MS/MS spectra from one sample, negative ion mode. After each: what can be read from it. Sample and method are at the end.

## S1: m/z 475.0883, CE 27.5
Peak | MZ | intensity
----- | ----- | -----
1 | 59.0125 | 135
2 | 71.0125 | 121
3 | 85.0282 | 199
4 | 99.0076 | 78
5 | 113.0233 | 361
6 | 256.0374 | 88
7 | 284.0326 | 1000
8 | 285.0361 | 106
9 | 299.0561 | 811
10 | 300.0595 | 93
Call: C22H20O12, seen as [M-H]-. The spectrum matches 6-O-Methylscutellarin, COc1c(OC2OC(C(=O)O)C(O)C(O)C2O)cc2oc(-c3ccc(O)cc3)cc(=O)c2c1O (MSI level 2). The isomer COc1c(OC2OC(C(=O)O)C(O)C(O)C2O)cc2oc(-c3ccccc3O)cc(=O)c2c1O fits about as well. (Phenylpropanoids and polyketides / Flavonoids).
Annotated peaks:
- 299.0561 C16H11O6-
- 284.0326 C15H8O6-•

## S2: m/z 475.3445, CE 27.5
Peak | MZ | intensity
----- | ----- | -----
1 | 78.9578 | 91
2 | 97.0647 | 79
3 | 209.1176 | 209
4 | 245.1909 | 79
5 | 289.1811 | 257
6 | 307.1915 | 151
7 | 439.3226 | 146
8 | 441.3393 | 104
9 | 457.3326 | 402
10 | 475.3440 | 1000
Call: C29H47O5-; most likely C29H48O5 as [M-H]-. No structure assigned.
Annotated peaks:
- 475.3440 C29H47O5- (precursor)
- 457.3326 C29H45O4- (loss of H2O)
- 439.3226 C29H43O3- (loss of 2 H2O)
- 307.1915 C18H27O4-
- 289.1811 C18H25O3-
- 245.1909 C17H25O-
- 209.1176 C12H17O3-

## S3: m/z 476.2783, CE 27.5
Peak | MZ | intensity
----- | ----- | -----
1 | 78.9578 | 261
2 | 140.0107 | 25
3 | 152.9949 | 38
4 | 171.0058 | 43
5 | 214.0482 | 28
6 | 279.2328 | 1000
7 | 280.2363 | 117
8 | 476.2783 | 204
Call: [M-H]- of LPE 18:2, C23H44NO7P (rule-based lipid annotation).
Annotated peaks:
- 476.2783 C23H43NO7P- (precursor)
- 279.2328 C18H31O2-
- 171.0058 C3H8O6P-

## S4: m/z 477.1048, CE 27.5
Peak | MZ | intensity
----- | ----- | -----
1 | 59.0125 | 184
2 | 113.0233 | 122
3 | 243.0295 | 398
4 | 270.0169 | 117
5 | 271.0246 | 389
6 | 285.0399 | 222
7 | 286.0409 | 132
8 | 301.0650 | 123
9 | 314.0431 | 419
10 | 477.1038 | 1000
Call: Ion formula C22H21O12-; adduct and structure open. Likely class: Flavonoids.
Annotated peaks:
- 477.1038 C22H21O12- (precursor)
- 314.0431 C16H10O7-•
- 285.0399 C15H9O6-
- 243.0295 C13H7O5-

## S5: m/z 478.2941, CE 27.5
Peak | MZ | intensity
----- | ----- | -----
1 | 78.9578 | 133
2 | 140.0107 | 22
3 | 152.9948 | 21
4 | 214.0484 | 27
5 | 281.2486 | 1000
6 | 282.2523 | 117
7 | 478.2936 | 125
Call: Lipid: LPE 18:1 (C23H46NO7P, [M-H]-).
Annotated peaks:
- 478.2936 C23H45NO7P- (precursor)
- 281.2486 C18H33O2-

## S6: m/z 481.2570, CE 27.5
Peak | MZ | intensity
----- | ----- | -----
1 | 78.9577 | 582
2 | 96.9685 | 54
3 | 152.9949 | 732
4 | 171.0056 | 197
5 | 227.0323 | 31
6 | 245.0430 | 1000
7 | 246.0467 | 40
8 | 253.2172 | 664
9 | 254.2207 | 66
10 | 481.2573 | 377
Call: LPG 16:1, C22H43O9P, [M-H]-; lysophosphatidylglycerol by its class-specific fragments.
Annotated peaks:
- 481.2573 C22H42O9P- (precursor)
- 253.2172 C16H29O2-
- 245.0430 C6H14O8P-
- 171.0056 C3H8O6P-
- 152.9949 C3H6O5P-

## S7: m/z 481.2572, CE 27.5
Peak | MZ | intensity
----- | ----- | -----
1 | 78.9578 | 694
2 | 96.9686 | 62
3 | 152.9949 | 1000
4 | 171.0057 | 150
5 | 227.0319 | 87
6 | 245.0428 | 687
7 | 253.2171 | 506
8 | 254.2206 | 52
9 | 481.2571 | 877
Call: Fragments are those of a lysophosphatidylglycerol. Mass fits LPG 16:1, C22H43O9P, as [M-H]-.
Annotated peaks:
- 481.2571 C22H42O9P- (precursor)
- 253.2171 C16H29O2-
- 245.0428 C6H14O8P-
- 227.0319 C6H12O7P-
- 171.0057 C3H8O6P-

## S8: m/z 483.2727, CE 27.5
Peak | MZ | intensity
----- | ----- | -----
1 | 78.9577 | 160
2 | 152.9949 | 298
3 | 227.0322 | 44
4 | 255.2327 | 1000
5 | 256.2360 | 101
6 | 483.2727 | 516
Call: LPG 16:0, C22H45O9P, [M-H]-; lysophosphatidylglycerol by its class-specific fragments.
Annotated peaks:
- 483.2727 C22H44O9P- (precursor)
- 255.2327 C16H31O2-
- 227.0322 C6H12O7P-

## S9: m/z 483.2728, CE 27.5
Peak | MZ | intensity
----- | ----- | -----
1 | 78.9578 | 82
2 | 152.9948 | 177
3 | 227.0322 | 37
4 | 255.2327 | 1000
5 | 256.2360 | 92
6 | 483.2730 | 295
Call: Lipid: LPG 16:0 (C22H45O9P, [M-H]-).
Annotated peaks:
- 483.2730 C22H44O9P- (precursor)
- 255.2327 C16H31O2-

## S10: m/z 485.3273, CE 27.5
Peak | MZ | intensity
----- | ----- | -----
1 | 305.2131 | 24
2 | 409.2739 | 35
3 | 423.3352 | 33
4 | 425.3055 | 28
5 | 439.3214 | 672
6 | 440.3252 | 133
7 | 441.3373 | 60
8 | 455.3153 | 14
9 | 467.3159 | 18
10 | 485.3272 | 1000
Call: Ion formula C30H45O5-; adduct and structure open. Likely class: Prenol lipids.
Annotated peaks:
- 485.3272 C30H45O5- (precursor)
- 441.3373 C29H45O3- (loss of CO2)
- 439.3214 C29H43O3- (loss of CH2O2)
- 425.3055 C28H41O3- (loss of C2H4O2)
- 409.2739 C27H37O3- (loss of C3H8O2)

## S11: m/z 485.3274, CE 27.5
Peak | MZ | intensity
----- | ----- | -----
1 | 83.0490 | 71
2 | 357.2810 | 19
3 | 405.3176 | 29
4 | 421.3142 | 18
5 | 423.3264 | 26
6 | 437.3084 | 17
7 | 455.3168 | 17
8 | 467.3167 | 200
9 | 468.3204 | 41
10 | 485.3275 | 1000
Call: Ion formula C30H45O5-; adduct and structure open. Likely class: Prenol lipids.
Annotated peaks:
- 485.3275 C30H45O5- (precursor)
- 467.3167 C30H43O4- (loss of H2O)
- 455.3168 C29H43O4- (loss of CH2O)
- 423.3264 C29H43O2- (loss of CH2O3)
- 405.3176 C29H41O- (loss of CH4O4)
- 357.2810 C24H37O2-

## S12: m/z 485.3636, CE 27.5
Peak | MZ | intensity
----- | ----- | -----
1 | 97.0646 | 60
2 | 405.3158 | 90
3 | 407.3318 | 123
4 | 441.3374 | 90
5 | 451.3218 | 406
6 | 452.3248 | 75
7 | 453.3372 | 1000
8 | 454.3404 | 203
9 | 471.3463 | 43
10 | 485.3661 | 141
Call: C31H49O4-; most likely C31H50O4 as [M-H]-. No structure assigned. Likely class: Prenol lipids.
Annotated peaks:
- 485.3661 C31H49O4- (precursor)
- 453.3372 C30H45O3- (loss of CH4O)
- 451.3218 C30H43O3- (loss of CH6O)
- 441.3374 C29H45O3- (loss of C2H4O)
- 407.3318 C29H43O- (loss of C2H6O3)
- 405.3158 C29H41O- (loss of C2H8O3)

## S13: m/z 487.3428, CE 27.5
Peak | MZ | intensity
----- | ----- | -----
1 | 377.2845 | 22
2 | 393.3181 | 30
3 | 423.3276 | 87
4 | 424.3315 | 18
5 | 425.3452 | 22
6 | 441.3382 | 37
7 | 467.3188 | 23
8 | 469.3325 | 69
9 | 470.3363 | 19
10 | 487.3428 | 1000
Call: Ion formula C30H47O5-; adduct and structure open. Likely class: Prenol lipids.
Annotated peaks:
- 487.3428 C30H47O5- (precursor)
- 469.3325 C30H45O4- (loss of H2O)
- 441.3382 C29H45O3- (loss of CH2O2)
- 423.3276 C29H43O2- (loss of CH2O2 + H2O)
- 377.2845 C27H37O-

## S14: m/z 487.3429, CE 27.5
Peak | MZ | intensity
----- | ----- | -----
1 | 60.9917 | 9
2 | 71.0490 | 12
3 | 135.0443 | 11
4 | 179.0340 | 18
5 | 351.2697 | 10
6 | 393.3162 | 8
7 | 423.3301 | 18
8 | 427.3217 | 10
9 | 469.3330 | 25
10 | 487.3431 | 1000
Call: Ion formula C30H47O5-; adduct and structure open. Likely class: Prenol lipids.
Annotated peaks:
- 487.3431 C30H47O5- (precursor)
- 469.3330 C30H45O4- (loss of H2O)
- 427.3217 C28H43O3- (loss of C2H4O2)
- 393.3162 C28H41O- (loss of C2H6O4)
- 351.2697 C25H35O-
- 135.0443 C8H7O2-

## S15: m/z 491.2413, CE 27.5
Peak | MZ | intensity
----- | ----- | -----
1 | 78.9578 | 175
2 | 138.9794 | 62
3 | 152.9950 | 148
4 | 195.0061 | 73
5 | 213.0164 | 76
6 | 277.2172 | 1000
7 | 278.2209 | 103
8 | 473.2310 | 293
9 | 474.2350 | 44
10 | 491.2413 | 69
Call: C23H40O9P-; most likely C23H41O9P as [M-H]-. No structure assigned. Likely class: Glycerophospholipids.
Annotated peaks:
- 491.2413 C23H40O9P- (precursor)
- 473.2310 C23H38O8P- (loss of H2O)
- 277.2172 C18H29O2-
- 213.0164 C5H10O7P-
- 195.0061 C5H8O6P-
- 152.9950 C3H6O5P-
- 138.9794 C2H4O5P-

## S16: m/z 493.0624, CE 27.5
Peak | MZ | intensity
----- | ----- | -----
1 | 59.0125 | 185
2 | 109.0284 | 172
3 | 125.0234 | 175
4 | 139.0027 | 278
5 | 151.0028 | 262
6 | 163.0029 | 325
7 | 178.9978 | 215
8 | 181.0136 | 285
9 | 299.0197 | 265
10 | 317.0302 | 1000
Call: Not annotated.

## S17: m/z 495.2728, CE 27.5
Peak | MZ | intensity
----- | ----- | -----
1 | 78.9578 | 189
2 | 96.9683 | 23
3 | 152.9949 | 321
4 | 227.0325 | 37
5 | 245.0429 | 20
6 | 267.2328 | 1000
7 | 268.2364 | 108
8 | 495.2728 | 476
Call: Level 3: LPG 17:1 | C23H45O9P | [M-H]-.
Annotated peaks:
- 495.2728 C23H44O9P- (precursor)
- 267.2328 C17H31O2-

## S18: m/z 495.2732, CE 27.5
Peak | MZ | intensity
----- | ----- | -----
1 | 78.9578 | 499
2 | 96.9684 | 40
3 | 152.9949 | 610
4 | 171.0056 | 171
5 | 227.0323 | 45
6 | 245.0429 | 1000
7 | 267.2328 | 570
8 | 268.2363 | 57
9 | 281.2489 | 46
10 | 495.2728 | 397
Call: Lipid: LPG 17:1 (C23H45O9P, [M-H]-). Double-bond position and branching are not determined.
Annotated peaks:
- 495.2728 C23H44O9P- (precursor)
- 267.2328 C17H31O2-
- 245.0429 C6H14O8P-
- 227.0323 C6H12O7P-
- 171.0056 C3H8O6P-

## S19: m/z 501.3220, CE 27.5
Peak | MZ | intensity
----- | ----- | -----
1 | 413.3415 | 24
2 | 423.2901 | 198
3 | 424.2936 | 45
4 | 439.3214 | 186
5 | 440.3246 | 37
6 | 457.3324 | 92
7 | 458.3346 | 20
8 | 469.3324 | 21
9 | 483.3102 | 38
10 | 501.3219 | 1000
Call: Ion formula C30H45O6-; adduct and structure open.
Annotated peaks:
- 501.3219 C30H45O6- (precursor)
- 457.3324 C29H45O4- (loss of CO2)
- 439.3214 C29H43O3- (loss of CH2O3)
- 423.2901 C28H39O3- (loss of C2H6O3)
- 413.3415 C28H45O2- (loss of C2O4)

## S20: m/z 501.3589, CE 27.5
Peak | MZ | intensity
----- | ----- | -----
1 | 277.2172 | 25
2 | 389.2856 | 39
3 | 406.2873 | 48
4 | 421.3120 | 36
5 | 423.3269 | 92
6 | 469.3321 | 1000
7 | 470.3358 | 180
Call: C31H49O5-; most likely C31H50O5 as [M-H]-. No structure assigned. Likely class: Prenol lipids.
Annotated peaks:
- 469.3321 C30H45O4- (loss of CH4O)
- 423.3269 C29H43O2- (loss of C2H6O3)

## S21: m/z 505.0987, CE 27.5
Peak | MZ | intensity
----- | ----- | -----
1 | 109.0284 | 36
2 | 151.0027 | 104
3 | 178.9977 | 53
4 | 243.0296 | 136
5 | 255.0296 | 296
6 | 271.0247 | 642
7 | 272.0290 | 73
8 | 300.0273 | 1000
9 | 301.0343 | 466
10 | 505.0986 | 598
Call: Level 2: Quercetin-3-O-glucosyl-6''-acetate | C23H22O13 | [M-H]- | CC(=O)OCC1OC(Oc2c(-c3ccc(O)c(O)c3)oc3cc(O)cc(O)c3c2=O)C(O)C(O)C1O No standard was run, so an isomer is possible. Belongs to Phenylpropanoids and polyketides > Flavonoids.
Annotated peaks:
- 505.0986 C23H21O13- (precursor)
- 300.0273 C15H8O7-•
- 243.0296 C13H7O5-

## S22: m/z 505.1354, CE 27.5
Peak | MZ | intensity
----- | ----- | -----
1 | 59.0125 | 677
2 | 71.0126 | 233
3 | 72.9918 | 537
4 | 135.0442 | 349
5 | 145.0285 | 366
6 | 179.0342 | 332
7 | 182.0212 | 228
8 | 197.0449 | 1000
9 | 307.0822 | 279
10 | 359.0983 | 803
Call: No confident match or formula.

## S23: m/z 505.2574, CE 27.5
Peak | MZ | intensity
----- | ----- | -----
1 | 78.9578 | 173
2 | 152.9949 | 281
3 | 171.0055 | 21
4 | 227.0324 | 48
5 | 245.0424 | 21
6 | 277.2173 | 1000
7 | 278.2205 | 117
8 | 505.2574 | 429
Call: LPG 18:3, C24H43O9P, [M-H]-; lysophosphatidylglycerol by its class-specific fragments.
Annotated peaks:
- 505.2574 C24H42O9P- (precursor)
- 277.2173 C18H29O2-
- 227.0324 C6H12O7P-

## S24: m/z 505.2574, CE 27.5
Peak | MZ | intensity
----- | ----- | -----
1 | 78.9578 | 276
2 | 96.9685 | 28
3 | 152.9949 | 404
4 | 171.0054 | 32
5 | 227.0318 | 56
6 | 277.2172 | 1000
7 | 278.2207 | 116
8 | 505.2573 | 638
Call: Level 3: LPG 18:3 | C24H43O9P | [M-H]-.
Annotated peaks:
- 505.2573 C24H42O9P- (precursor)
- 277.2172 C18H29O2-
- 227.0318 C6H12O7P-

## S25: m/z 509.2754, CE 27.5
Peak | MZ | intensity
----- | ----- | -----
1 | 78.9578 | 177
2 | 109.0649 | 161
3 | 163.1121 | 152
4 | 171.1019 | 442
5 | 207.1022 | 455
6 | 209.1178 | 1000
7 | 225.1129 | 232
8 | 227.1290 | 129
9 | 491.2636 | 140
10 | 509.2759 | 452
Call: C27H41O9-; most likely C27H42O9 as [M-H]-. No structure assigned.
Annotated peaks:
- 509.2759 C27H41O9- (precursor)
- 227.1290 C12H19O4-
- 225.1129 C12H17O4-
- 209.1178 C12H17O3-
- 207.1022 C12H15O3-
- 171.1019 C9H15O3-
- 163.1121 C11H15O-

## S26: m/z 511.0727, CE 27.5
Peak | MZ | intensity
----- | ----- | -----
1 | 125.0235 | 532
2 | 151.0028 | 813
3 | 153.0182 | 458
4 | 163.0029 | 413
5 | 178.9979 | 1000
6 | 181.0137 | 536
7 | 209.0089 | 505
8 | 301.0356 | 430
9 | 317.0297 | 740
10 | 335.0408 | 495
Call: C21H19O15-; most likely C21H20O15 as [M-H]-. No structure assigned.
Annotated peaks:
- 335.0408 C15H11O9-
- 317.0297 C15H9O8-
- 301.0356 C15H9O7-
- 209.0089 C9H5O6-
- 181.0137 C8H5O5-

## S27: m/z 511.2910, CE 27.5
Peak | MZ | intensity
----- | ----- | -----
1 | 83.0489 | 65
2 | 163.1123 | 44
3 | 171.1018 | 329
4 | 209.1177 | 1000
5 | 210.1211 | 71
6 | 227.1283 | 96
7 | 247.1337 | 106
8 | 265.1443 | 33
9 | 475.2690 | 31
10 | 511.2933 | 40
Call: C27H43O9-; most likely C27H44O9 as [M-H]-. No structure assigned. Likely class: Fatty Acyls.
Annotated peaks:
- 511.2933 C27H43O9- (precursor)
- 247.1337 C15H19O3-
- 227.1283 C12H19O4-
- 209.1177 C12H17O3-
- 171.1018 C9H15O3-
- 163.1123 C11H15O-

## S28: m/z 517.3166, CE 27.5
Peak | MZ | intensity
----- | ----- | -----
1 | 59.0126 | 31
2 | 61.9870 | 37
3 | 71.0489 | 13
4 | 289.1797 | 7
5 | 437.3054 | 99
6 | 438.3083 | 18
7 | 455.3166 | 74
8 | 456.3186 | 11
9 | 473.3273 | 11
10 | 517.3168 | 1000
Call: Ion formula C30H45O7-; adduct and structure open. Likely class: Prenol lipids.
Annotated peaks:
- 517.3168 C30H45O7- (precursor)
- 473.3273 C29H45O5- (loss of CO2)
- 455.3166 C29H43O4- (loss of CH2O3)
- 437.3054 C29H41O3- (loss of CH4O4)

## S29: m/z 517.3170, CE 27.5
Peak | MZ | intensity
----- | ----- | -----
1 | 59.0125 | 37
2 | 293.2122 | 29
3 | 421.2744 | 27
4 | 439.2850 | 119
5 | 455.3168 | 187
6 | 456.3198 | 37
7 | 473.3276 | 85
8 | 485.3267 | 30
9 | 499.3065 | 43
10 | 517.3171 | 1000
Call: C30H45O7-; most likely C30H46O7 as [M-H]-. No structure assigned.
Annotated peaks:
- 517.3171 C30H45O7- (precursor)
- 499.3065 C30H43O6- (loss of H2O)
- 473.3276 C29H45O5- (loss of CO2)
- 455.3168 C29H43O4- (loss of CH2O3)
- 439.2850 C28H39O4- (loss of C2H6O3)
- 421.2744 C28H37O3- (loss of C2H8O4)
- 293.2122 C18H29O3-

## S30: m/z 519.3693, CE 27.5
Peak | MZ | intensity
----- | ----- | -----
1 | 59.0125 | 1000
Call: No confident match or formula.

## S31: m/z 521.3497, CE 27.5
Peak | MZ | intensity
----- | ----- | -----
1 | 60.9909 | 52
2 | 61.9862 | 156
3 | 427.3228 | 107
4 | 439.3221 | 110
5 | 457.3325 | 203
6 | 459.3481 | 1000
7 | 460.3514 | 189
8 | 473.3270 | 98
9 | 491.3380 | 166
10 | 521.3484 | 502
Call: Ion formula C30H49O7-; adduct and structure open.
Annotated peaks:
- 521.3484 C30H49O7- (precursor)
- 491.3380 C29H47O6- (loss of CH2O)
- 473.3270 C29H45O5- (loss of CH4O2)
- 459.3481 C29H47O4- (loss of CH2O3)
- 457.3325 C29H45O4- (loss of CH2O2 + H2O)
- 439.3221 C29H43O3- (loss of CH6O4)
- 427.3228 C28H43O3- (loss of C2H6O4)

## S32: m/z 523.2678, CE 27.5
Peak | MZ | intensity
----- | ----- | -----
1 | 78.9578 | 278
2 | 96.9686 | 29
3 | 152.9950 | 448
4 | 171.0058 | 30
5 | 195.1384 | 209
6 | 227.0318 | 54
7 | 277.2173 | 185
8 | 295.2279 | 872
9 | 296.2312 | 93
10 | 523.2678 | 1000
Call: C24H44O10P-; most likely C24H45O10P as [M-H]-. No structure assigned. Likely class: Glycerophospholipids.
Annotated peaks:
- 523.2678 C24H44O10P- (precursor)
- 295.2279 C18H31O3-
- 277.2173 C18H29O2-
- 227.0318 C6H12O7P-
- 195.1384 C12H19O2-
- 152.9950 C3H6O5P-

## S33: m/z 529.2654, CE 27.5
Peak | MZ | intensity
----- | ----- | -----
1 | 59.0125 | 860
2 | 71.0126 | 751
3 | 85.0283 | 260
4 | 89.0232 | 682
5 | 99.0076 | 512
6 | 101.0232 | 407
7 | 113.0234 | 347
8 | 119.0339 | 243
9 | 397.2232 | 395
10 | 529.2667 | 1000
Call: Unassigned.

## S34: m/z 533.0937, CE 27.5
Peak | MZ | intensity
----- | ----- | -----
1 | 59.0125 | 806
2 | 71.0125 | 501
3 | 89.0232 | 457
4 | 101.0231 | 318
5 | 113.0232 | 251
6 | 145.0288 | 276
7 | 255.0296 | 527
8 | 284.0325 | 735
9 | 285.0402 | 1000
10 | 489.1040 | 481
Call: Ion formula C24H21O14-; adduct and structure open. Likely class: Flavonoids.
Annotated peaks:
- 489.1040 C23H21O12- (loss of CO2)
- 285.0402 C15H9O6-
- 284.0325 C15H8O6-•
- 145.0288 C9H5O2-

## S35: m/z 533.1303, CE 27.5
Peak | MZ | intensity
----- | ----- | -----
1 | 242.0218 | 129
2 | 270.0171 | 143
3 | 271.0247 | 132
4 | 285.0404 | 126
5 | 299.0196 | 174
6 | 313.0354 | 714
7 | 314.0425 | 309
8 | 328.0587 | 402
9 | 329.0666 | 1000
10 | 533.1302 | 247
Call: C25H25O13-; most likely C25H26O13 as [M-H]-. No structure assigned. Likely class: Flavonoids.
Annotated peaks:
- 533.1302 C25H25O13- (precursor)
- 329.0666 C17H13O7-
- 328.0587 C17H12O7-•
- 314.0425 C16H10O7-•
- 313.0354 C16H9O7-
- 285.0404 C15H9O6-

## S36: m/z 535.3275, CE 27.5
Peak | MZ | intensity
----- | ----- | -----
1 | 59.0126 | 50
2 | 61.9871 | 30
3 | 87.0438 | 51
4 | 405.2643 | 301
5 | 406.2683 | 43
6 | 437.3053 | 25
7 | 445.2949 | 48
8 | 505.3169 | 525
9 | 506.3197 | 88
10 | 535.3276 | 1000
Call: C30H47O8-; most likely C30H48O8 as [M-H]-. No structure assigned.
Annotated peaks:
- 535.3276 C30H47O8- (precursor)
- 505.3169 C29H45O7- (loss of CH2O)
- 445.2949 C27H41O5- (loss of C3H6O3)
- 437.3053 C29H41O3- (loss of CH6O5)
- 405.2643 C24H37O5-

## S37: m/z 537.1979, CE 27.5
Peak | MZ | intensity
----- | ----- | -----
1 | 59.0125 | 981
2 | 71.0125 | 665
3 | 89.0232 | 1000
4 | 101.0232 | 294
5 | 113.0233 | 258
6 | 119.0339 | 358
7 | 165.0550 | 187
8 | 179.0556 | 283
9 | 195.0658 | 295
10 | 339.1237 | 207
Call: Unassigned.

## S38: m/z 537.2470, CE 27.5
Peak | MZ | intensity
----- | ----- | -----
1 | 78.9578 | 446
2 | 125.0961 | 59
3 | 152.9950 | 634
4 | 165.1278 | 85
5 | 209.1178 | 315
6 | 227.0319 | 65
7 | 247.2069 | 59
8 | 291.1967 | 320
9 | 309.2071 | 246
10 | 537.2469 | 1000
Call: C24H42O11P-; most likely C24H43O11P as [M-H]-. No structure assigned. Likely class: Glycerophospholipids.
Annotated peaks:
- 537.2469 C24H42O11P- (precursor)
- 309.2071 C18H29O4-
- 291.1967 C18H27O3-
- 247.2069 C17H27O-
- 227.0319 C6H12O7P-
- 209.1178 C12H17O3-
- 165.1278 C11H17O-
- 152.9950 C3H6O5P-

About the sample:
Organism listed for the study: Catalpa ovata
Mass spectrometer: Q Exactive
Title: Reference metabolome of Catalpa ovata, several tissues, redundant spectra removed
